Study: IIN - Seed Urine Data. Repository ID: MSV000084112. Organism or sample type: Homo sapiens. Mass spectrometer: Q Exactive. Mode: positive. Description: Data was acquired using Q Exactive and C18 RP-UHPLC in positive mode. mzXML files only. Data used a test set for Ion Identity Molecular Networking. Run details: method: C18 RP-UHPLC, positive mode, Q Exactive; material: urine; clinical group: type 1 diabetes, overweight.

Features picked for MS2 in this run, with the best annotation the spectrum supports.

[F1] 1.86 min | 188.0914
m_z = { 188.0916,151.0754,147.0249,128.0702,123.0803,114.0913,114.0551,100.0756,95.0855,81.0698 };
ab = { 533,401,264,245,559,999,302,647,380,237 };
annotation = ["C8H14NO4+ precursor","","","C6H10NO2+","","C6H12NO+","C5H8NO2+","C5H10NO+","C7H11+","C6H9+"]
Ion C8H14NO4+, likely [M+H]+ of C8H13NO4; structure open. (p = 0.72)

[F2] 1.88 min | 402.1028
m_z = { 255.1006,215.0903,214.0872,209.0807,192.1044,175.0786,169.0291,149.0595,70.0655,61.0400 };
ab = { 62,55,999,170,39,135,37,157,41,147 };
Not annotated.

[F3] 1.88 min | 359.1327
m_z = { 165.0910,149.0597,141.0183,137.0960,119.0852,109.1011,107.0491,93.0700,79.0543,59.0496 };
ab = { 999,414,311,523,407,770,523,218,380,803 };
annotation = ["C10H13O2+","C9H9O2+","C6H5O4+","C9H13O+","C9H11+","C8H13+","C7H7O+","C7H9+","C6H7+","C3H7O+"]
Composition C16H23O9+; not identified further. (p = 0.92)

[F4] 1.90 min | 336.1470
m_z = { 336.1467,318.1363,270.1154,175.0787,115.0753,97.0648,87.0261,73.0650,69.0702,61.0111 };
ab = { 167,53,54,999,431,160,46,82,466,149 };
annotation = ["C14H26NO6S+ precursor","C14H24NO5S+","C13H20NO3S+","C8H15O2S+","C6H11O2+","C6H9O+","C4H7S+","C4H9O+","C5H9+","C2H5S+"]
Ion C14H26NO6S+; neutral C14H25NO6S, RDBE 3; structure open.

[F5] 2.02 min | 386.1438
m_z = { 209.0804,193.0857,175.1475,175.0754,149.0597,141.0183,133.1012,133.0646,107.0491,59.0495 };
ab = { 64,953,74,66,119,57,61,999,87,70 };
annotation = ["C11H13O4+","C11H13O3+","C13H19+","C11H11O2+","C9H9O2+","C6H5O4+","C10H13+","C9H9O+","C7H7O+","C3H7O+"]
Ion C17H24NO9+, likely [M+NH4]+ of C17H20O9; structure open. (p = 0.95)

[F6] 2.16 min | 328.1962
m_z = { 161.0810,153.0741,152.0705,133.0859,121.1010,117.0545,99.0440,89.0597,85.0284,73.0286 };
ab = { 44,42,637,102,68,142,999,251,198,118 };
annotation = ["C7H13O4+","","C8H10NO2+","C6H13O3+","C9H13+","C5H9O3+","C5H7O2+","C4H9O2+","C4H5O2+","C3H5O2+"]
Ion formula probably C13H30NO8+. (p = 0.68)

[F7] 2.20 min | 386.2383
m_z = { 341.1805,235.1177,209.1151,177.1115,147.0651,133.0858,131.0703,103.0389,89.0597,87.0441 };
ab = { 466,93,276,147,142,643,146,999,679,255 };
annotation = ["C14H29O9+","","","C8H17O4+","C6H11O4+","C6H13O3+","C6H11O3+","C4H7O3+","C4H9O2+","C4H7O2+"]
Ion C16H36NO9+, likely [M+NH4]+ of C16H32O9; structure open. (p = 0.95).
Possible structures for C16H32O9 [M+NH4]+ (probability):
0.14 CCOC(=O)COCCOCCOCCOCCOCCOCCO
0.86 none of these

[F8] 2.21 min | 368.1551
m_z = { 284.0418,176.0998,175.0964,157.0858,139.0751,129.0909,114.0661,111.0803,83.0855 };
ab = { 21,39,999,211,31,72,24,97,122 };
annotation = ["","","C8H15O4+","C8H13O3+","","C7H13O2+","","C7H11O+","C6H11+"]
Ion C14H26NO10+, likely [M+NH4]+ of C14H22O10; structure open. (p = 0.99).
Possible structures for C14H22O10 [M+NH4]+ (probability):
0.16 O=C(O)CCCCCCC(=O)OC1OC(C(=O)O)C(O)C(O)C1O (in silico)
0.84 none of these

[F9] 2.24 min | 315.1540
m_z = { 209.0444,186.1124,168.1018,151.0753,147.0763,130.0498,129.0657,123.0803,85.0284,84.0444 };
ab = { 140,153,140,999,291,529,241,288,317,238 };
annotation = ["","C9H16NO3+","C9H14NO2+","C9H11O2+","C5H11N2O3+","C5H8NO3+","C5H9N2O2+","C8H11O+","C4H5O2+","C4H6NO+"]
Ion C14H23N2O6+, likely [M+H]+ of C14H22N2O6; structure open. Likely class: Carboxylic acids and derivatives. (p = 0.77)

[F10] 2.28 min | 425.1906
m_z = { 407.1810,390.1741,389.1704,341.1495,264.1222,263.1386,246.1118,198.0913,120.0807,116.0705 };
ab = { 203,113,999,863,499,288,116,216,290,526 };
annotation = ["C20H27N2O7+","","C20H25N2O6+","C19H21N2O4+","C14H18NO4+","C14H19N2O3+","C14H16NO3+","C13H12NO+","C8H10N+","C5H10NO2+"]
Ion C20H29N2O8+, likely [M+H]+ of C20H28N2O8; structure open. Likely class: Carboxylic acids and derivatives. (p = 0.95).
Possible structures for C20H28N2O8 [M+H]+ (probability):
0.13 O=C(CNC(Cc1ccccc1)C(=O)N1CCCC1C(=O)O)C(O)C(O)C(O)CO (in silico)
0.04 O=C(O)C1CCCN1C(=O)C(Cc1ccccc1)NCC1(O)OC(CO)C(O)C1O (in silico)
0.83 none of these

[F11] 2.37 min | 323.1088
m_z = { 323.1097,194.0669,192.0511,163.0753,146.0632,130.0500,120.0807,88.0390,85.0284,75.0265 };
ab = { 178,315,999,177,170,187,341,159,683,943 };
annotation = ["C12H23N2O4S2+ precursor","C7H16NOS2+","C7H14NOS2+","C10H11O2+","C6H12NOS+","C5H8NO3+","C8H10N+","C3H6NO2+","C4H5O2+","C3H7S+"]
Ion C12H23N2O4S2+, likely [M+H]+ of C12H22N2O4S2; structure open. Likely class: Carboxylic acids and derivatives. (p = 0.97).
Possible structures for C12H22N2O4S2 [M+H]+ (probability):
0.13 CSCCNC(=O)CC(C)SCC(NC(C)=O)C(=O)O (in silico)
0.87 none of these

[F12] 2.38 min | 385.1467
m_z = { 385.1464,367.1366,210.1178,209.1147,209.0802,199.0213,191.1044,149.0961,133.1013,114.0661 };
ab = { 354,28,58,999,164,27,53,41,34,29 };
annotation = ["C16H26NaO9+ precursor","","","C10H18NaO3+","C11H13O4+","","C10H16NaO2+","C10H13O+","",""]
Ion C16H26NaO9+, likely [M+Na]+ of C16H26O9; structure open. (p = 0.96)
